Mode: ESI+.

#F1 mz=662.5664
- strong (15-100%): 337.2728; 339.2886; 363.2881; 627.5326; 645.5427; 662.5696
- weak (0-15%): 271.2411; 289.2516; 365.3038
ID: Likely formula C41H72O5 ([M+NH4]+, ion C41H76NO5+). Likely class: Glycerolipids. Eluted at 475 s.
Peaks:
662.5696 = C41H76NO5+ (precursor)
645.5427 = C41H73O5+
627.5326 = C41H71O4+
365.3038 = C23H41O3+
363.2881 = C23H39O3+
339.2886 = C21H39O3+
337.2728 = C21H37O3+
289.2516 = C20H33O+
271.2411 = C20H31+

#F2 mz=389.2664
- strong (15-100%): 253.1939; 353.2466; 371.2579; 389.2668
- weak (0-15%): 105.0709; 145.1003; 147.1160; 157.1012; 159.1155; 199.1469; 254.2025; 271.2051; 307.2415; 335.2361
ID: Ion formula C24H37O4+; adduct and structure open. Likely class: Steroids and steroid derivatives. Eluted at 293 s.
Peaks:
389.2668 = C24H37O4+ (precursor)
371.2579 = C24H35O3+
353.2466 = C24H33O2+
335.2361 = C24H31O+
307.2415 = C23H31+
271.2051 = C19H27O+
254.2025 = C19H26+•
253.1939 = C19H25+
199.1469 = C15H19+
157.1012 = C12H13+
147.1160 = C11H15+
145.1003 = C11H13+

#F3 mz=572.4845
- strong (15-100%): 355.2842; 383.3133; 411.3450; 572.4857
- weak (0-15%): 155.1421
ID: triacylglycerol; TG 30:0; C33H62O6; [M+NH4]+. Eluted at 435 s.
Peaks:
572.4857 = C33H66NO6+ (precursor)
411.3450 = C25H47O4+
383.3133 = C23H43O4+
355.2842 = C21H39O4+
155.1421 = C10H19O+

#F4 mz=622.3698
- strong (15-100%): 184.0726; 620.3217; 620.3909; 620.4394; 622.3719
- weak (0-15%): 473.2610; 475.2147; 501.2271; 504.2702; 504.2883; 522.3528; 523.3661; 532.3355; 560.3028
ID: Unassigned. Eluted at 111 s.

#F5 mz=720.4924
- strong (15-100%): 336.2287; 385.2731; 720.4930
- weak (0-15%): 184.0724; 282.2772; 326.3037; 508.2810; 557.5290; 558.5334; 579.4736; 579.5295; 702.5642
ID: Ion formula C41H71NO7P+; adduct and structure open. Likely class: Glycerophospholipids. Eluted at 359 s.
Peaks:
720.4930 = C41H71NO7P+ (precursor)
557.5290 = C38H69O2+
508.2810 = C27H43NO6P+
336.2287 = C16H35NO4P+
326.3037 = C20H40NO2+
184.0724 = C5H15NO4P+

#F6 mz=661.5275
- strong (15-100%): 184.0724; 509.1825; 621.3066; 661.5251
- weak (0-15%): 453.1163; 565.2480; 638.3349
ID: Lipid: SM 31:1;O2 (C36H73N2O6P, [M+H]+). Eluted at 289 s.
Peaks:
661.5251 = C36H74N2O6P+ (precursor)
184.0724 = C5H15NO4P+

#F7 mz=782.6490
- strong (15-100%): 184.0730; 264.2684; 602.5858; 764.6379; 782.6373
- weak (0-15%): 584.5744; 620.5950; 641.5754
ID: Likely formula C46H87NO8 ([M+H]+, ion C46H88NO8+). Likely class: Sphingolipids. Eluted at 448 s.
Peaks:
764.6379 = C46H86NO7+
620.5950 = C40H78NO3+
602.5858 = C40H76NO2+
584.5744 = C40H74NO+
264.2684 = C18H34N+
184.0730 = C9H12O4+•

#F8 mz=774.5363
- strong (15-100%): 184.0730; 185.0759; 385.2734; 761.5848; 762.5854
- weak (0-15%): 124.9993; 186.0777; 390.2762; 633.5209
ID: Ion formula C45H77NO7P+; adduct and structure open. Likely class: Glycerophospholipids. Eluted at 405 s.
Peaks:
390.2762 = C20H41NO4P+
184.0730 = C5H15NO4P+
124.9993 = C2H6O4P+

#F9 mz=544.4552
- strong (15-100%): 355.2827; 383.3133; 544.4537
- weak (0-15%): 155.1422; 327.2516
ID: Likely formula C31H58O6 ([M+NH4]+, ion C31H62NO6+). Likely class: Glycerolipids. Eluted at 400 s.
Peaks:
544.4537 = C31H62NO6+ (precursor)
383.3133 = C23H43O4+
355.2827 = C21H39O4+
327.2516 = C19H35O4+
155.1422 = C10H19O+

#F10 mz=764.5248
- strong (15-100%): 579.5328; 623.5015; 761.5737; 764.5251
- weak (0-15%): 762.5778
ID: [M+H]+ of PE 38:6, C43H74NO8P (rule-based lipid annotation). Sum composition; the individual chains are not resolved. Eluted at 382 s.
Peaks:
764.5251 = C43H75NO8P+ (precursor)
579.5328 = C37H71O4+

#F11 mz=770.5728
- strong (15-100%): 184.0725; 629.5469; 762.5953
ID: Ion formula C43H81NO8P+; adduct and structure open. Likely class: Glycerophospholipids. Eluted at 438 s.
Peaks:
629.5469 = C41H73O4+
184.0725 = C5H15NO4P+

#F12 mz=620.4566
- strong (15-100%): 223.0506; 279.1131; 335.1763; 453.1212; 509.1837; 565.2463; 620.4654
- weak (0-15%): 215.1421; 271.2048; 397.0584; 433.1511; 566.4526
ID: No annotation. Eluted at 288 s.

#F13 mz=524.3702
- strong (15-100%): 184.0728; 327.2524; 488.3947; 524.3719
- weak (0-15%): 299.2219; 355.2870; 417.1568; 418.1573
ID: Ion formula probably C26H55NO7P+. Likely class: Glycerophospholipids. Eluted at 313 s.
Peaks:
524.3719 = C26H55NO7P+ (precursor)
327.2524 = C19H35O4+
299.2219 = C17H31O4+
184.0728 = C5H15NO4P+

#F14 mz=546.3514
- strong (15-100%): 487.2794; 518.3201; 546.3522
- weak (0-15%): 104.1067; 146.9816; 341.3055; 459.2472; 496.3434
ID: Likely formula C26H54NO7P ([M+Na]+, ion C26H54NNaO7P+). Likely class: Glycerophospholipids. Eluted at 193 s.
Peaks:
546.3522 = C26H54NNaO7P+ (precursor)
518.3201 = C24H50NNaO7P+
487.2794 = C23H45NaO7P+
459.2472 = C21H41NaO7P+
341.3055 = C21H41O3+
146.9816 = C2H5NaO4P+
104.1067 = C5H14NO+

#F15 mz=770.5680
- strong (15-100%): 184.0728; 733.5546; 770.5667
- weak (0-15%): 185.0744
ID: Ion formula C43H81NO8P+; adduct and structure open. Likely class: Glycerophospholipids. Eluted at 369 s.
Peaks:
770.5667 = C43H81NO8P+ (precursor)
184.0728 = C5H15NO4P+

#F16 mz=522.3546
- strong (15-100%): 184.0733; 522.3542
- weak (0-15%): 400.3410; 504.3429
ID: Ion formula C26H53NO7P+; adduct and structure open. Likely class: Glycerophospholipids. Eluted at 93 s.
Peaks:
522.3542 = C26H53NO7P+ (precursor)
504.3429 = C26H51NO6P+
400.3410 = C23H46NO4+
184.0733 = C5H15NO4P+

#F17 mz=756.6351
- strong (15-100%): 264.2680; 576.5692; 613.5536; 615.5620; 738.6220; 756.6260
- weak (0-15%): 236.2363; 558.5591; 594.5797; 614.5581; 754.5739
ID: Likely formula C44H85NO8 ([M+H]+, ion C44H86NO8+). Likely class: Sphingolipids. Eluted at 448 s.
Peaks:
756.6260 = C44H86NO8+ (precursor)
738.6220 = C44H84NO7+
613.5536 = C41H73O3+
594.5797 = C38H76NO3+
576.5692 = C38H74NO2+
558.5591 = C38H72NO+
264.2680 = C18H34N+
236.2363 = C16H30N+

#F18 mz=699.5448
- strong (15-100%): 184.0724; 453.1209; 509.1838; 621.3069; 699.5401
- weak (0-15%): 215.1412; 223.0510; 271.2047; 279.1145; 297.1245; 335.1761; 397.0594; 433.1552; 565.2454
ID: [M+H]+ of SM 34:3;O2, C39H75N2O6P (rule-based lipid annotation). Eluted at 291 s.
Peaks:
699.5401 = C39H76N2O6P+ (precursor)
279.1145 = C15H20O3P+
271.2047 = C19H27O+
184.0724 = C5H15NO4P+

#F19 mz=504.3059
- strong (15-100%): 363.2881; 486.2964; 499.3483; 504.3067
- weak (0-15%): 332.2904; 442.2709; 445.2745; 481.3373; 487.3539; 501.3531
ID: [M+H]+ of LPE 20:3, C25H46NO7P (rule-based lipid annotation). Eluted at 96 s.
Peaks:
504.3067 = C25H47NO7P+ (precursor)
486.2964 = C25H45NO6P+
442.2709 = C23H41NO5P+
363.2881 = C23H39O3+

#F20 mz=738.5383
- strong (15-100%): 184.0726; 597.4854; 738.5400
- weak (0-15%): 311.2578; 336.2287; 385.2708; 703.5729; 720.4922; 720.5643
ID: ether phosphatidylcholine; PC O-34:5; C42H76NO7P; [M+H]+. Eluted at 359 s.
Peaks:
738.5400 = C42H77NO7P+ (precursor)
385.2708 = C18H42O6P+
336.2287 = C16H35NO4P+
311.2578 = C19H35O3+
184.0726 = C5H15NO4P+

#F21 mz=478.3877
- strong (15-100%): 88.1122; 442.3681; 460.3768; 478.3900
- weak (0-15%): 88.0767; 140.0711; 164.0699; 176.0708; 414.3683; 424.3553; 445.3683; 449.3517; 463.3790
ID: Ion formula C29H52NO4+; adduct and structure open. Likely class: Steroids and steroid derivatives. Eluted at 205 s.
Peaks:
478.3900 = C29H52NO4+ (precursor)
460.3768 = C29H50NO3+
442.3681 = C29H48NO2+
424.3553 = C29H46NO+
176.0708 = C10H10NO2+
164.0699 = C9H10NO2+
140.0711 = C7H10NO2+
88.1122 = C5H14N+

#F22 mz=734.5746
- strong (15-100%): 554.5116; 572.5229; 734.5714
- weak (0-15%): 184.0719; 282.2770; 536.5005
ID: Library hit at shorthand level: HexCer 34:0;O4 | C40H79NO10 | [M+H]+. Compound class: hexosylceramide. Eluted at 343 s.
Peaks:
734.5714 = C40H80NO10+ (precursor)
572.5229 = C34H70NO5+
554.5116 = C34H68NO4+
536.5005 = C34H66NO3+

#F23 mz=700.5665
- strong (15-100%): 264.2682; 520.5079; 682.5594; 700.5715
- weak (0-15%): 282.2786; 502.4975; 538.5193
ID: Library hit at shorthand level: HexCer 18:1;O2/16:0 | C40H77NO8 | [M+H]+. Double-bond positions are not determined. Compound class: hexosylceramide. Eluted at 374 s.
Peaks:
700.5715 = C40H78NO8+ (precursor)
682.5594 = C40H76NO7+
520.5079 = C34H66NO2+
502.4975 = C34H64NO+
282.2786 = C18H36NO+
264.2682 = C18H34N+

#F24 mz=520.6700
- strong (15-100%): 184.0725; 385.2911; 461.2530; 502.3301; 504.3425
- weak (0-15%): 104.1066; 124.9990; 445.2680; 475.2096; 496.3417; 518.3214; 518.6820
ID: Not annotated. Eluted at 111 s.

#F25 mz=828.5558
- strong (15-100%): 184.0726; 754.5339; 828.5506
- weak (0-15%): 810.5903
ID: [M+H]+ of PC 40:9, C48H78NO8P (rule-based lipid annotation). Sum composition; the individual chains are not resolved. Eluted at 329 s.
Peaks:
828.5506 = C48H79NO8P+ (precursor)
184.0726 = C5H15NO4P+

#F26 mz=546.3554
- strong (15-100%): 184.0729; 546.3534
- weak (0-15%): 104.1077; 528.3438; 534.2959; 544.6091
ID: Fragments are those of a lysophosphatidylcholine. Mass fits LPC 20:3, C28H52NO7P, as [M+H]+. Eluted at 93 s.
Peaks:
546.3534 = C28H53NO7P+ (precursor)
528.3438 = C28H51NO6P+
184.0729 = C5H15NO4P+
104.1077 = C5H14NO+

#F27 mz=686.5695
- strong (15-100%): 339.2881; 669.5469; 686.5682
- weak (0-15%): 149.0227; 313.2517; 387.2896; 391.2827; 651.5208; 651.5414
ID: Ion formula C43H76NO5+; adduct and structure open. Likely class: Glycerolipids. Eluted at 475 s.
Peaks:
686.5682 = C43H76NO5+ (precursor)
669.5469 = C43H73O5+
391.2827 = C24H39O4+
387.2896 = C25H39O3+
339.2881 = C21H39O3+
313.2517 = C22H33O+
149.0227 = C8H5O3+

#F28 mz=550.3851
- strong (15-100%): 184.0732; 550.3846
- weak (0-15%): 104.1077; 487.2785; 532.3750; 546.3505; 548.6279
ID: Level 3: LPC 20:1 | C28H56NO7P | [M+H]+. Eluted at 154 s.
Peaks:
550.3846 = C28H57NO7P+ (precursor)
532.3750 = C28H55NO6P+
184.0732 = C5H15NO4P+
104.1077 = C5H14NO+

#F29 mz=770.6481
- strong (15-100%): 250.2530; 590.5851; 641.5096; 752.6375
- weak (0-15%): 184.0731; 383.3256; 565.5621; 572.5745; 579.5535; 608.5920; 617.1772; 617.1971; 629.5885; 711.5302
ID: Likely formula C45H87NO8 ([M+H]+, ion C45H88NO8+). Likely class: Sphingolipids. Eluted at 466 s.
Peaks:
752.6375 = C45H86NO7+
629.5885 = C42H77O3+
590.5851 = C39H76NO2+
572.5745 = C39H74NO+
250.2530 = C17H32N+

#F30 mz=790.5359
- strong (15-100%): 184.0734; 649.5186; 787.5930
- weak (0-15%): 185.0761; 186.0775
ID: Ion formula C45H77NO8P+; adduct and structure open. Likely class: Glycerophospholipids. Eluted at 387 s.
Peaks:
649.5186 = C43H69O4+
184.0734 = C5H15NO4P+

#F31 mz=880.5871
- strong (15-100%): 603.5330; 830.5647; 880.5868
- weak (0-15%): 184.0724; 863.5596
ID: Likely formula C45H83O13P ([M+NH4]+, ion C45H87NO13P+). Likely class: Glycerophospholipids. Eluted at 353 s.
Peaks:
880.5868 = C45H87NO13P+ (precursor)
863.5596 = C45H84O13P+
603.5330 = C39H71O4+
184.0724 = C5H15NO4P+

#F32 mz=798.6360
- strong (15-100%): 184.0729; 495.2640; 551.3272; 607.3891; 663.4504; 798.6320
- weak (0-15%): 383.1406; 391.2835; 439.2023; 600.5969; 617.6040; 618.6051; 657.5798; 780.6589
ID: Level 3: PC O-38:3 | C46H88NO7P | [M+H]+. Eluted at 461 s.
Peaks:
798.6320 = C46H89NO7P+ (precursor)
657.5798 = C43H77O4+
617.6040 = C45H77+
391.2835 = C24H39O4+
184.0729 = C5H15NO4P+

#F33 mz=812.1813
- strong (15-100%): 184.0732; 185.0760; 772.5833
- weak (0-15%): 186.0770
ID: No annotation. Eluted at 395 s.

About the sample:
Sample origin: Mus musculus
Study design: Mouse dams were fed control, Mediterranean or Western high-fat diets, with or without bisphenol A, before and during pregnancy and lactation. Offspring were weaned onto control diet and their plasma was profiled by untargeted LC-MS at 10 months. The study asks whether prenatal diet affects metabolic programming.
Material: plasma
Time: 10 months
Treatment: maternal Western diet plus BPA
Project: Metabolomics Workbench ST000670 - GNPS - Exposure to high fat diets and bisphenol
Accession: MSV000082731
